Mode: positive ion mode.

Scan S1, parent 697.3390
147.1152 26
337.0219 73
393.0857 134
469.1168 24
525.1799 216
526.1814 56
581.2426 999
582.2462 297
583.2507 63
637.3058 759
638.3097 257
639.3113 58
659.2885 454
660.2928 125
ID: Unknown. tR 8.1 min.

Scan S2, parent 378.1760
81.0688 61 C6H9+
85.0255 32
93.0689 241 C7H9+
95.0130 42
95.0847 219 C7H11+
107.0836 44 C8H11+
111.0419 97
113.0217 110 C5H5O3+
119.0848 41 C9H11+
121.0999 999 C9H13+
122.1032 140
123.1145 124
125.0564 37
133.1003 32
139.1118 127
140.1145 33
141.0158 45
149.0945 108 C10H13O+
151.0711 41
151.1107 52 C10H15O+
159.0250 48
163.0759 45
167.1053 779 C10H15O2+
168.1104 106
169.1239 46
258.1262 36
259.1338 72
311.1292 44
ID: Likely formula C16H24O9 ([M+NH4]+, ion C16H28NO9+). Estimated probability 0.97. tR 3.3 min.

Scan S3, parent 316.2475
85.0275 999 C4H5O2+
86.0309 37
144.1000 147 C7H14NO2+
155.1412 96 C10H19O+
257.1743 114
316.2485 258 C17H34NO4+ (precursor)
ID: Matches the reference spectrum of CAR 10:0: C17H33NO4, ion [M+H]+. tR 4.9 min.

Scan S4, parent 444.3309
121.0632 299 C8H9O+
123.0388 143
137.0522 170
165.0893 355 C10H13O2+
179.0663 187
179.1026 118
277.2110 121
315.1784 160 C16H27O6+
444.3373 999
ID: Composition C24H46NO6+; not identified further. Estimated probability 0.98. tR 11.0 min.

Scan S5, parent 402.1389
114.0663 60
123.0437 105 C7H7O2+
141.0170 78 C6H5O4+
147.0427 69 C9H7O2+
149.0216 37
149.0584 999 C9H9O2+
150.0619 62
151.0386 82
163.0741 410 C10H11O2+
164.0774 35
181.0674 37
183.1120 50
191.0693 663 C11H11O3+
209.0799 671 C11H13O4+
210.0829 140
211.0901 48
ID: Likely formula C17H20O10 ([M+NH4]+, ion C17H24NO10+). Estimated probability 0.96. tR 1.0 min.

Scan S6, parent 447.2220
93.0704 138
95.0473 181 C6H7O+
105.0682 156 C8H9+
107.0843 365 C8H11+
108.0875 173
109.0988 425
119.0836 291 C9H11+
121.0995 170 C9H13+
125.0943 567 C8H13O+
131.0852 136 C10H11+
133.0996 210 C10H13+
135.1145 511
141.0168 138 C6H5O4+
145.0999 400 C11H13+
147.1155 999 C11H15+
153.1266 987 C10H17O+
161.0930 140
165.1254 163 C11H17O+
175.1474 256 C13H19+
189.0551 163
189.1631 316
207.1745 195
217.1564 517 C15H21O+
235.1671 672 C15H23O2+
253.1800 207
254.1847 130
274.1418 316
445.3055 155
ID: Composition C21H35O10+; not identified further. Estimated probability 0.92. tR 3.8 min.

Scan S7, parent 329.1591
81.0695 82 C6H9+
85.0275 534 C4H5O2+
85.0638 102 C5H9O+
93.0692 191 C7H9+
105.0682 166 C8H9+
107.0847 631 C8H11+
108.0868 84
109.1017 88
127.0728 66
135.0777 75
135.1162 314 C10H15+
141.0166 199 C6H5O4+
141.1260 999 C9H17O+
144.1015 116
145.1003 69 C11H13+
147.1158 72 C11H15+
153.1274 208
157.0483 190 C7H9O4+
169.1208 445 C10H17O2+
177.1260 80 C12H17O+
189.1254 71 C13H17O+
223.1329 78
230.0488 73
245.1171 72
247.1317 69 C15H19O3+ loss of CH6O4
280.0879 99
309.1144 66
311.1548 72
ID: Composition C16H25O7+; not identified further. Estimated probability 0.98. tR 3.5 min.

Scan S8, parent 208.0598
107.0486 23
116.0500 50
118.0639 30
120.0440 23
132.0411 37
133.0730 30
134.0587 77 C8H8NO+ loss of C2H2O3
144.0438 581 C9H6NO+ loss of CH2O2 + H2O
144.0760 22
145.0455 26
147.0907 53
148.0378 121 C8H6NO2+ loss of C2H4O2
161.1056 21
162.0534 999 C9H8NO2+ loss of CH2O2
163.0568 95
ID: Likely formula C10H9NO4 ([M+H]+, ion C10H10NO4+). Class: Indoles and derivatives. Estimated probability 0.98. tR 0.6 min.
Possible structures for C10H9NO4 [M+H]+ (probability): 2-(7-hydroxy-2-oxo-1,3-dihydroindol-3-yl)acetic acid, O=C(O)CC1C(=O)Nc2c(O)cccc21, p=14%; 2-(6-hydroxy-2-oxo-1,3-dihydroindol-3-yl)acetic acid, O=C(O)CC1C(=O)Nc2cc(O)ccc21, p=5%; 2-(5-hydroxy-2-oxo-1,3-dihydroindol-3-yl)acetic acid, O=C(O)CC1C(=O)Nc2ccc(O)cc21 (in silico), p=3%; none of these, p=78%

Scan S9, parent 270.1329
85.0282 999 C4H5O2+
95.0480 190 C6H7O+
109.0269 542 C6H5O2+
123.0418 64
127.0375 408 C6H7O3+
130.0486 89 C5H8NO3+
139.0255 49
144.1000 75 C7H14NO2+
162.0476 61
180.0583 97
211.0559 142
211.0820 92
270.1363 71
ID: Composition C13H20NO5+; not identified further. Estimated probability 0.99. tR 1.2 min.

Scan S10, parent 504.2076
123.0428 21
151.0749 22
153.0531 68 C8H9O3+
169.0852 28
185.0795 22
197.0797 999 C10H13O4+
198.0830 110
261.1112 35
293.1379 129 C19H19NO2+•
294.1404 26
ID: Likely formula C22H30O12 ([M+NH4]+, ion C22H34NO12+). Estimated probability 0.98. tR 3.5 min.

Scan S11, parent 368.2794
67.0543 45 C5H7+
81.0694 100 C6H9+
85.0275 999 C4H5O2+
109.0991 109
119.0841 79 C9H11+
130.0824 48
133.0984 75
144.1001 240 C7H14NO2+
147.1162 67 C11H15+
157.0504 48
189.1606 80
190.1635 54
207.1756 96
368.2797 478 C21H38NO4+ (precursor)
ID: Composition C21H38NO4+; not identified further. Class: Fatty Acyls. Estimated probability 1.00. tR 5.5 min.

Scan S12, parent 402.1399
73.0273 39
93.0713 37
99.0419 62
121.0648 41
123.0425 165 C7H7O2+
131.0481 132 C9H7O+
147.0424 131 C9H7O2+
149.0588 999 C9H9O2+
150.0614 77
151.1105 36
163.0745 68 C10H11O2+
173.0566 43
173.1310 36
191.0686 307 C11H11O3+
192.0756 37
207.0473 36
209.0801 402
210.0762 49
225.1100 37
233.1923 43
285.1136 41
ID: Likely formula C17H20O10 ([M+NH4]+, ion C17H24NO10+). Estimated probability 0.97. tR 2.3 min.
Possible structures for C17H20O10 [M+NH4]+ (probability): O=C1CCC(Cc2ccc(O)c(OC3OC(C(=O)O)C(O)C(O)C3O)c2)O1, p=18%; O=C1CCC(Cc2ccc(OC3OC(C(=O)O)C(O)C(O)C3O)c(O)c2)O1, p=10%; none of these, p=72%

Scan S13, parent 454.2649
81.0695 147 C6H9+
95.0848 326 C7H11+
97.0996 108 C7H13+
107.0836 50 C8H11+
109.1000 300 C8H13+
121.0975 47
123.1151 176 C9H15+
133.1011 98
137.0944 73 C9H13O+
137.1319 181 C10H17+
141.0173 114 C6H5O4+
147.1149 48 C11H15+
161.1313 119 C12H17+
162.1352 71
179.1411 73 C12H19O+
179.1778 241 C13H23+
189.1633 535
190.1654 85
197.1889 999 C13H25O+
198.1918 112
207.1731 576 C14H23O+
208.1770 111
225.1836 989 C14H25O2+
226.1858 81
243.1950 98
275.1613 173 C17H23O3+
276.1657 101
279.1555 45
ID: Likely formula C20H36O10 ([M+NH4]+, ion C20H40NO10+). Class: Fatty Acyls. Estimated probability 0.97. tR 4.4 min.

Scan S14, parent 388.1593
85.0276 28
103.0528 38
107.0468 72
109.0994 29
113.0229 49 C5H5O3+
123.0053 26
131.0450 51
133.0993 42 C10H13+
135.0788 180 C9H11O+
135.1157 65 C10H15+
137.0603 33
139.0369 35
141.0171 133 C6H5O4+
147.1173 33
148.0492 26
154.0610 759 C8H10O3+•
155.0642 91
159.0278 29
159.1171 32
163.0741 808 C10H11O2+
164.0789 87
165.0529 24
175.1486 29
180.0772 437 C10H12O3+•
181.0798 66
193.1567 32
195.1006 999 C11H15O3+
196.1047 118
ID: Likely formula C17H22O9 ([M+NH4]+, ion C17H26NO9+). Class: Organooxygen compounds. Estimated probability 0.98. tR 3.7 min.
Possible structures for C17H22O9 [M+NH4]+ (probability): C=CCc1cc(OC)c(OC2OC(C(=O)O)C(O)C(O)C2O)c(OC)c1 (in silico), p=16%; C=CCc1cc(OC)c(OC)c(OC2OC(C(=O)O)C(O)C(O)C2O)c1 (in silico), p=4%; none of these, p=80%

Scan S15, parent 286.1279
84.0800 72 C5H10N+
85.0280 677 C4H5O2+
95.0247 57
97.0279 98 C5H5O2+
109.0272 125 C6H5O2+
110.0341 163
112.0486 811
125.0221 999 C6H5O3+
126.0246 110
127.0392 94
130.0514 80
136.0137 51
144.0645 59 C6H10NO3+
144.1012 133 C7H14NO2+
151.0613 624 C8H9NO2+•
152.0619 663
153.0010 53
153.0386 202 C4H9O6+
153.0652 86
154.0411 59
154.0607 409 C8H10O3+•
167.0564 161 C8H9NO3+•
180.1034 115
180.9953 51
209.0446 552
210.0474 56
211.1098 102
227.0527 61 C10H11O6+ loss of C3H9N
ID: Likely formula C13H19NO6 ([M+H]+, ion C13H20NO6+). Estimated probability 0.91. tR 0.4 min.
Possible structures for C13H19NO6 [M+H]+ (probability): 5-hydroxymethyl-2-furoylcarnitine, C[N+](C)(C)CC(CC(=O)[O-])OC(=O)c1ccc(CO)o1, p=49%; C=C(C(=C)C(=O)OC(CC(=O)[O-])C[N+](C)(C)C)C(=O)O, p=7%; C[N+](C)(C)CC(O)(CC(=O)[O-])C(=O)c1ccc(CO)o1, p=4%; none of these, p=40%

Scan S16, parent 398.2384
71.0856 67 C5H11+
75.0443 114 C3H7O2+
84.0805 112
85.0274 110 C4H5O2+
93.0539 411 C3H9O3+
95.0117 135 C5H3O2+
97.0271 28
101.0213 32
103.0392 22
113.0219 137 C5H5O3+
113.1304 33
121.0633 42 C8H9O+
121.1004 35
123.0064 45
129.1001 32
130.0859 96
131.0330 20
141.0171 999 C6H5O4+
142.0178 51
147.1148 30
159.0272 83 C6H7O5+
165.0888 21
165.1245 37
203.1400 26
205.1794 94
209.1207 78
279.1484 21
379.2201 27
ID: Likely formula C17H32O9 ([M+NH4]+, ion C17H36NO9+). Estimated probability 0.99. tR 4.4 min.

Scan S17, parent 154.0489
78.0336 53 C5H4N+ loss of C2H4O3
80.0494 70 C5H6N+ loss of C2H2O3
94.0264 46
95.0114 90 C5H3O2+ loss of C2H5NO
95.0348 32
96.0427 49 C5H6NO+ loss of C2H2O2
107.0582 27
108.0431 543 C6H6NO+ loss of CH2O2
109.0498 53
110.0582 187 C6H8NO+ loss of CO2
111.0606 54
126.0533 269 C6H8NO2+ loss of CO
139.0254 31
140.0311 77
152.1053 25
154.0481 999 C7H8NO3+ (precursor)
ID: Likely formula C7H7NO3 ([M+H]+, ion C7H8NO3+). Class: Pyridines and derivatives. Estimated probability 0.99. tR 0.6 min.
Possible structures for C7H7NO3 [M+H]+ (probability): 1-Methyl-6-oxo-1,6-dihydropyridine-3-carboxylic acid, Cn1cc(C(=O)O)ccc1=O, p=19%; none of these, p=81%

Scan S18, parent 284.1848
81.0696 44 C6H9+
85.0274 999 C4H5O2+
86.0298 44
91.0522 35
93.0691 33
95.0843 240 C7H11+
105.0664 31
119.0832 36
123.0797 82 C8H11O+
130.0747 27
131.0843 42 C10H11+
141.0885 33
143.0847 41 C11H11+
144.0974 63
145.1032 37
151.0748 52 C9H11O2+
154.0637 26
155.0832 39
157.0995 51 C12H13+
169.0994 27
183.1139 38
197.0782 137 C10H13O4+ loss of C5H13N
197.1324 56
205.0863 34
225.1112 134
229.1241 22
239.1778 95
284.1839 144 C15H26NO4+ (precursor)
ID: Composition C15H26NO4+; not identified further. Estimated probability 1.00. tR 3.2 min.

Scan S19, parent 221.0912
85.0269 28
90.0542 39
95.0477 29
98.0220 24
100.0739 33
104.0467 37
105.0428 31
115.0527 50 C9H7+
120.0813 31
124.0756 83
128.0499 26
130.0638 999 C9H8N+ loss of C2H5NO3
131.0671 88
132.0426 548 C8H6NO+ loss of C3H7NO2
133.0455 25
142.0633 58 C10H8N+ loss of CH5NO3
144.1011 53
146.0550 23
148.0755 50
157.0741 417 C10H9N2+ loss of CH2O2 + H2O
158.0591 574 C10H8NO+ loss of CH5NO2
159.0615 40
160.0987 31
161.0688 55 C9H9N2O+ loss of C2H4O2
175.0858 65 C10H11N2O+ loss of CH2O2
184.0959 35
202.1088 32
203.0805 29
ID: Likely formula C11H12N2O3 ([M+H]+, ion C11H13N2O3+). Class: Indoles and derivatives. Estimated probability 0.96. tR 0.4 min.
Possible structures for C11H12N2O3 [M+H]+ (probability): Oxindolylalanine, NC(CC1C(=O)Nc2ccccc21)C(=O)O, p=39%; 2-amino-3-(3-hydroxyindol-3-yl)propanoic acid, NC(CC1(O)C=Nc2ccccc21)C(=O)O, p=5%; 2-(3-amino-2-oxo-3,4-dihydro-1H-quinolin-4-yl)acetic acid, NC1C(=O)Nc2ccccc2C1CC(=O)O, p=4%; NC1CC2(O)C(O)c3ccccc3N2C1=O (in silico), p=3%; none of these, p=49%

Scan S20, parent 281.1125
83.0629 37
84.0437 271 C4H6NO+
102.0530 32 C4H8NO2+
105.0677 41
107.0478 999 C7H7O+
108.0516 58
109.0718 30
114.0659 86
120.0789 195 C8H10N+
121.0836 42
123.0764 45
129.0666 40
130.0484 968 C5H8NO3+
131.0514 69
132.0640 65
136.0775 36
140.0805 29
147.0746 137 C5H11N2O3+
150.0776 42
152.0684 80 C8H10NO2+
168.0249 40
177.1039 75
250.1168 51
ID: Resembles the [M+H]+ spectrum of FA 9:4 amide of glutamine (m/z 279.1339); the precursor differs by +O -CH2. (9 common, 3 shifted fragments) So [M+H]+ of C13H16N2O5. The link is tentative. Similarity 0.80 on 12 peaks. tR 0.6 min.

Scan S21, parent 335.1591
85.0272 358 C4H5O2+
97.0271 40 C5H5O2+
97.0645 51 C6H9O+
125.0220 999 C6H5O3+
125.0967 53
126.0242 47
144.1008 110 C7H14NO2+
162.0214 44
174.0480 53
188.0685 40
189.1107 49 C9H17O4+
192.0664 157
209.0432 934 C10H9O5+
210.0463 116
227.0509 41
276.0876 85
318.1312 45 C17H20NO5+ loss of NH3
335.1632 187
ID: Ion formula probably C17H23N2O5+. Estimated probability 0.81. tR 3.0 min.

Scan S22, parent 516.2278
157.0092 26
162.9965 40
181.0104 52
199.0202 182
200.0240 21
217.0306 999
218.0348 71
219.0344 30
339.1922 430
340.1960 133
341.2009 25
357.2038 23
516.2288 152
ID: No annotation. tR 4.9 min.

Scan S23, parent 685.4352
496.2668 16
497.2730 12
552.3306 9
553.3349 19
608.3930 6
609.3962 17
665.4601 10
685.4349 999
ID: Not annotated. tR 10.9 min.

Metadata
Species: Homo sapiens
Mass spectrometer: maXis
Treatment: flash freeze
Material: urine
Data set: Urine Storage Study 5.16.22
